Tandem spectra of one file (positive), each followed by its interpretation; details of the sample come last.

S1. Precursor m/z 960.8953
**50-100%** 603.5378 / 647.5957 [C42H79O4+] / 661.6123 [C43H81O4+] / 675.6291 [C44H83O4+]
**10-50%** 311.8734 / 462.0778 / 463.1663
Best ion formula, uncertain: C61H118NO6+. tR 21.9 min. Energy setting: 30.

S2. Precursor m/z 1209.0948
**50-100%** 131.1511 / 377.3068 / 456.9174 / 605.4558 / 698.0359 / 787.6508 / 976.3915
No confident match or formula. tR 21.9 min. Energy setting: 30.

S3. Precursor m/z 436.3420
**50-100%** 149.0231 [C8H5O3+]
**10-50%** 71.0854 [C5H11+] / 167.0337 [C8H7O4+]
**0-10%** 57.0697 [C4H9+] / 88.1118 / 113.1318
Ion C26H46NO4+, likely [M+NH4]+ of C26H42O4; structure open. Likely class: Benzene and substituted derivatives. tR 21.9 min. Energy setting: 30.

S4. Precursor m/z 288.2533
**50-100%** 106.0860 [C4H12NO2+]
**10-50%** 88.0754 [C4H10NO+] / 227.2001 [C14H27O2+] / 288.2536 [C16H34NO3+ precursor]
**0-10%** 54.9028
[M+H]+ of C16H33NO3: Lauryl diethanolamide, CCCCCCCCCCCC(=O)N(CCO)CCO, or an isomer much like it. tR 21.9 min. Energy setting: 30.
Chance of each structure for C16H33NO3 [M+H]+: Lauryl diethanolamide, CCCCCCCCCCCC(=O)N(CCO)CCO, p=16% | not listed, p=84%

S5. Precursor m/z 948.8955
**50-100%** 109.1009 [C8H13+] / 591.5338 [C38H71O4+] / 647.6069
**10-50%** 123.1165 [C9H15+] / 147.9515
Best ion formula, uncertain: C60H118NO6+. tR 21.9 min. Energy setting: 30.

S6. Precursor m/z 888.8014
**50-100%** 589.5185 [C38H69O4+] / 603.5352 [C39H71O4+]
**10-50%** 95.0853 [C7H11+] / 97.1014 [C7H13+] / 109.1012 [C8H13+] / 575.5038 [C37H67O4+]
**0-10%** 135.1166 [C10H15+] / 183.2097 [C13H27+] / 741.0883
Level 3: TG 53:3 | C56H102O6 | [M+NH4]+. tR 21.9 min. Energy setting: 30.

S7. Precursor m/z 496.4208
**50-100%** 89.0595 / 133.0856
**10-50%** 177.1124 / 283.1756 [C12H27O7+]
Ion C26H58NO7+, likely [M+NH4]+ of C26H54O7; structure open. Likely class: Organooxygen compounds. tR 21.9 min. Energy setting: 30.
Chance of each structure for C26H54O7 [M+NH4]+: 3,6,9,12,15,18-Hexaoxadotriacontan-1-ol, CCCCCCCCCCCCCCOCCOCCOCCOCCOCCOCCO, p=30% | CCCCCCCCCCCCC(C)OCCOCCOCCOCCOCCOCCO (in silico), p=7% | not listed, p=63%

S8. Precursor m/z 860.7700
**50-100%** 575.5037 [C37H67O4+]
**10-50%** 95.0853 [C7H11+]
**0-10%** 103.1336 / 150.8934 / 311.3526 / 510.6184 / 630.9828 / 660.3058
Lipid: TG 51:3 (C54H98O6, [M+NH4]+). Sum composition; the individual chains are not resolved. tR 21.9 min. Energy setting: 30.

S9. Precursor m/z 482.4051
**50-100%** 89.0594 / 133.0858
**10-50%** 177.1128 / 195.1244 [C11H17NO2+•] / 283.1756
**0-10%** 130.0228 / 175.7845 / 421.0378
Ion C25H56NO7+, likely [M+NH4]+ of C25H52O7; structure open. tR 21.9 min. Energy setting: 30.
Chance of each structure for C25H52O7 [M+NH4]+: CCCCCCCCCCCCCOCCOCCOCCOCCOCCOCCO, p=28% | CCCCCCCCCCCC(C)OCCOCCOCCOCCOCCOCCO (in silico), p=6% | not listed, p=66%

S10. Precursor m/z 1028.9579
**50-100%** 601.5237 / 615.5360 / 715.6591 [C47H87O4+] / 731.6898 [C48H91O4+] / 743.6864
**10-50%** 109.1011 [C8H13+] / 123.1169 [C9H15+] / 237.0953 / 703.6457 [C45H85NO4+•] / 729.6857
Composition C66H126NO6+; not identified further. Likely class: Glycerolipids. tR 21.9 min. Energy setting: 30.

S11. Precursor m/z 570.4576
**50-100%** 89.0595 [C4H9O2+] / 133.0857 [C6H13O3+]
**10-50%** 87.0441 [C4H7O2+] / 177.1111 [C8H17O4+] / 371.2289
**0-10%** 87.9154 / 106.8882 / 246.9962 / 254.1549
Ion C29H64NO9+, likely [M+NH4]+ of C29H60O9; structure open. tR 21.9 min. Energy setting: 30.
Chance of each structure for C29H60O9 [M+NH4]+: CCCCCCCCCCCC(C)OCCOCCOCCOCCOCCOCCOCCOCCO, p=26% | CCCCCCCCCCCCCOCCOCCOCCOCCOCCOCCOCCOCCO, p=14% | CCCCCCCCCCC(CC)OCCOCCOCCOCCOCCOCCOCCOCCO (in silico), p=4% | CCCCCCC(CCCCCC)OCCOCCOCCOCCOCCOCCOCCOCCO (in silico), p=3% | not listed, p=53%

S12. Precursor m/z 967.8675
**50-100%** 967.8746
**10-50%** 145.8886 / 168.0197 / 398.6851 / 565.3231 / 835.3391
Unassigned. tR 21.9 min. Energy setting: 30.

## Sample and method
Sample origin: Caenorhabditis elegans
MS platform: Thermo Orbitrap ID-X Tribrid
Medium: NGM plates with OP50, 51 mM NaCl
Genotype: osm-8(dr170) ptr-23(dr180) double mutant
Method: positive mode lipidomics, C18
Time: day 1 adult
Material: whole worms (day 1 adults)
This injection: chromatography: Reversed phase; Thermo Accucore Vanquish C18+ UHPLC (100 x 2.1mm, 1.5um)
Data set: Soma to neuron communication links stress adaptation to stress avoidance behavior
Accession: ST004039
